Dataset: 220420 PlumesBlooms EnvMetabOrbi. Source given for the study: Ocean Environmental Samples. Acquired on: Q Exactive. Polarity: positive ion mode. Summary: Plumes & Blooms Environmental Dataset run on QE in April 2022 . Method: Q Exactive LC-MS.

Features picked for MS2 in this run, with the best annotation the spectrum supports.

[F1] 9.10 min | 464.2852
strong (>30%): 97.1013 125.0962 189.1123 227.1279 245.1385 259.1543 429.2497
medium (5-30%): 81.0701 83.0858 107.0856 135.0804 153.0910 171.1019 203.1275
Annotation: C22H42NO9+; most likely C22H38O9 as [M+NH4]+. No structure assigned. Confidence 0.99.
Chance of each structure for C22H38O9 [M+NH4]+: COC(=O)CCCCCCCC(=O)OCC(O)COC(=O)CCCCCCCC(=O)O (in silico) (0.05); COC(=O)CCCCCCCC(=O)OC(CO)COC(=O)CCCCCCCC(=O)O (in silico) (0.04); COC(=O)CCCCCCCC(=O)OCC(CO)OC(=O)CCCCCCCC(=O)O (in silico) (0.04); none of these (0.87)
Annotated peaks: m/z 81.0701 C6H9+; m/z 83.0858 C6H11+; m/z 97.1013 C7H13+; m/z 107.0856 C8H11+; m/z 125.0962 C8H13O+; m/z 135.0804 C9H11O+; m/z 153.0910 C9H13O2+; m/z 171.1019 C9H15O3+; m/z 189.1123 C9H17O4+; m/z 203.1275 C10H19O4+; m/z 227.1279 C12H19O4+; m/z 245.1385 C12H21O5+; m/z 259.1543 C13H23O5+; m/z 429.2497 C22H37O8+

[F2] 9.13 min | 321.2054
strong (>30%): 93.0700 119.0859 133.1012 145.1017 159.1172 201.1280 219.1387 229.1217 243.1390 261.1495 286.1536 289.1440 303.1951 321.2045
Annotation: Ion formula C19H29O4+; adduct and structure open. Confidence 1.00.
Annotated peaks: m/z 93.0700 C7H9+; m/z 119.0859 C9H11+; m/z 133.1012 C10H13+; m/z 145.1017 C11H13+; m/z 159.1172 C12H15+; m/z 201.1280 C14H17O+; m/z 219.1387 C14H19O2+; m/z 243.1390 C16H19O2+; m/z 261.1495 C16H21O3+; m/z 303.1951 C19H27O3+; m/z 321.2045 C19H29O4+ (precursor)

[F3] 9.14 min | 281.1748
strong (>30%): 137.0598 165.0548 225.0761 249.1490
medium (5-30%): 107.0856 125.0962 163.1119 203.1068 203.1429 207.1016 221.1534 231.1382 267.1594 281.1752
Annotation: C16H25O4+; most likely C16H24O4 as [M+H]+. No structure assigned. Confidence 0.85.
Annotated peaks: m/z 107.0856 C8H11+; m/z 125.0962 C8H13O+; m/z 137.0598 C8H9O2+; m/z 163.1119 C11H15O+; m/z 165.0548 C9H9O3+; m/z 203.1068 C13H15O2+; m/z 203.1429 C14H19O+; m/z 207.1016 C12H15O3+; m/z 221.1534 C14H21O2+; m/z 231.1382 C15H19O2+; m/z 249.1490 C15H21O3+; m/z 267.1594 C15H23O4+; m/z 281.1752 C16H25O4+ (precursor)

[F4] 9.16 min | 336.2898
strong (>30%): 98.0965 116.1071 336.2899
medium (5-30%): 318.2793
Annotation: C21H38NO2+; most likely C21H37NO2 as [M+H]+. No structure assigned. Confidence 0.98.
Annotated peaks: m/z 98.0965 C6H12N+; m/z 116.1071 C6H14NO+; m/z 318.2793 C21H36NO+; m/z 336.2899 C21H38NO2+ (precursor)

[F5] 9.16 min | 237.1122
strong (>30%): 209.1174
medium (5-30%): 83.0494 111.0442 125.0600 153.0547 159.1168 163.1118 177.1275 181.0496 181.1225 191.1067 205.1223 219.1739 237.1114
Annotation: Ion formula C13H17O4+; adduct and structure open. Confidence 0.99.
Annotated peaks: m/z 83.0494 C5H7O+; m/z 111.0442 C6H7O2+; m/z 125.0600 C7H9O2+; m/z 153.0547 C8H9O3+; m/z 159.1168 C12H15+; m/z 163.1118 C11H15O+; m/z 181.0496 C9H9O4+; m/z 181.1225 C11H17O2+; m/z 191.1067 C12H15O2+; m/z 209.1174 C12H17O3+; m/z 237.1114 C13H17O4+ (precursor)

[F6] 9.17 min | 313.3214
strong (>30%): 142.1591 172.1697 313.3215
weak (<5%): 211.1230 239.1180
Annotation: C19H41N2O+; most likely C19H40N2O as [M+H]+. No structure assigned. Class: Carboxylic acids and derivatives. Confidence 1.00.
Chance of each structure for C19H40N2O [M+H]+: CCCCCCCCNCCC(=O)NCCCCCCCC (in silico) (0.10); none of these (0.90)
Annotated peaks: m/z 142.1591 C9H20N+; m/z 172.1697 C10H22NO+; m/z 313.3215 C19H41N2O+ (precursor)

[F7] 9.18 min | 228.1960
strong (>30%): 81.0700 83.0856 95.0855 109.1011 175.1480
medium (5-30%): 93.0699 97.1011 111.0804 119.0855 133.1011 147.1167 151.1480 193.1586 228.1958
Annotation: Ion formula C13H26NO2+; adduct and structure open. Class: Fatty Acyls. Confidence 1.00.
Annotated peaks: m/z 81.0700 C6H9+; m/z 83.0856 C6H11+; m/z 93.0699 C7H9+; m/z 95.0855 C7H11+; m/z 97.1011 C7H13+; m/z 109.1011 C8H13+; m/z 111.0804 C7H11O+; m/z 119.0855 C9H11+; m/z 133.1011 C10H13+; m/z 147.1167 C11H15+; m/z 151.1480 C11H19+; m/z 175.1480 C13H19+; m/z 193.1586 C13H21O+; m/z 228.1958 C13H26NO2+ (precursor)

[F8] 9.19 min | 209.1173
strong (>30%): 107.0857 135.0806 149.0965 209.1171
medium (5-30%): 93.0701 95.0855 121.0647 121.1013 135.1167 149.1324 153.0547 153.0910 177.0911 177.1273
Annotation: Ion formula C12H17O3+; adduct and structure open. Confidence 1.00.
Annotated peaks: m/z 93.0701 C7H9+; m/z 95.0855 C7H11+; m/z 107.0857 C8H11+; m/z 121.0647 C8H9O+; m/z 121.1013 C9H13+; m/z 135.0806 C9H11O+; m/z 135.1167 C10H15+; m/z 149.0965 C10H13O+; m/z 153.0547 C8H9O3+; m/z 153.0910 C9H13O2+; m/z 177.0911 C11H13O2+; m/z 209.1171 C12H17O3+ (precursor)

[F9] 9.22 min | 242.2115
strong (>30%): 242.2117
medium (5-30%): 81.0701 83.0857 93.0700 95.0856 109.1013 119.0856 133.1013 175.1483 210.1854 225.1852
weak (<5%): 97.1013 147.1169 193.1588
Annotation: Ion formula C14H28NO2+; adduct and structure open. Confidence 1.00.
Annotated peaks: m/z 81.0701 C6H9+; m/z 83.0857 C6H11+; m/z 93.0700 C7H9+; m/z 95.0856 C7H11+; m/z 97.1013 C7H13+; m/z 109.1013 C8H13+; m/z 119.0856 C9H11+; m/z 133.1013 C10H13+; m/z 147.1169 C11H15+; m/z 175.1483 C13H19+; m/z 193.1588 C13H21O+; m/z 210.1854 C13H24NO+; m/z 225.1852 C14H25O2+; m/z 242.2117 C14H28NO2+ (precursor)

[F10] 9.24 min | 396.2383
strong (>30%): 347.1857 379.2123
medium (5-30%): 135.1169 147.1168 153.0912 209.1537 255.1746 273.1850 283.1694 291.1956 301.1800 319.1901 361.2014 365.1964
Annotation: C21H34NO6+; most likely C21H30O6 as [M+NH4]+. No structure assigned. Confidence 0.97.
Annotated peaks: m/z 135.1169 C10H15+; m/z 147.1168 C11H15+; m/z 153.0912 C9H13O2+; m/z 209.1537 C13H21O2+; m/z 255.1746 C18H23O+; m/z 273.1850 C18H25O2+; m/z 283.1694 C19H23O2+; m/z 291.1956 C18H27O3+; m/z 301.1800 C19H25O3+; m/z 319.1901 C19H27O4+; m/z 347.1857 C20H27O5+; m/z 361.2014 C21H29O5+; m/z 365.1964 C20H29O6+; m/z 379.2123 C21H31O6+

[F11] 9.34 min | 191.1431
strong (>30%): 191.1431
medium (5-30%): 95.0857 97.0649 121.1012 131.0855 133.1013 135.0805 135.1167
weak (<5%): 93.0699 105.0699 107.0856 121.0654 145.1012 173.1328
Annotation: Ion formula C13H19O+; adduct and structure open. Confidence 1.00.
Annotated peaks: m/z 93.0699 C7H9+; m/z 95.0857 C7H11+; m/z 97.0649 C6H9O+; m/z 105.0699 C8H9+; m/z 107.0856 C8H11+; m/z 121.0654 C8H9O+; m/z 121.1012 C9H13+; m/z 131.0855 C10H11+; m/z 133.1013 C10H13+; m/z 135.0805 C9H11O+; m/z 135.1167 C10H15+; m/z 145.1012 C11H13+; m/z 173.1328 C13H17+; m/z 191.1431 C13H19O+ (precursor)

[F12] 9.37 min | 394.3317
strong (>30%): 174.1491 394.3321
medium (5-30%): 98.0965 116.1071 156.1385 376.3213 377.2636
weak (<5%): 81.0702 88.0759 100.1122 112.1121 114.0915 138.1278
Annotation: Tentative composition C24H44NO3+. Confidence 0.88.
Annotated peaks: m/z 81.0702 C6H9+; m/z 88.0759 C4H10NO+; m/z 98.0965 C6H12N+; m/z 100.1122 C6H14N+; m/z 112.1121 C7H14N+; m/z 114.0915 C6H12NO+; m/z 116.1071 C6H14NO+; m/z 138.1278 C9H16N+; m/z 156.1385 C9H18NO+; m/z 174.1491 C9H20NO2+; m/z 376.3213 C24H42NO2+; m/z 394.3321 C24H44NO3+ (precursor)
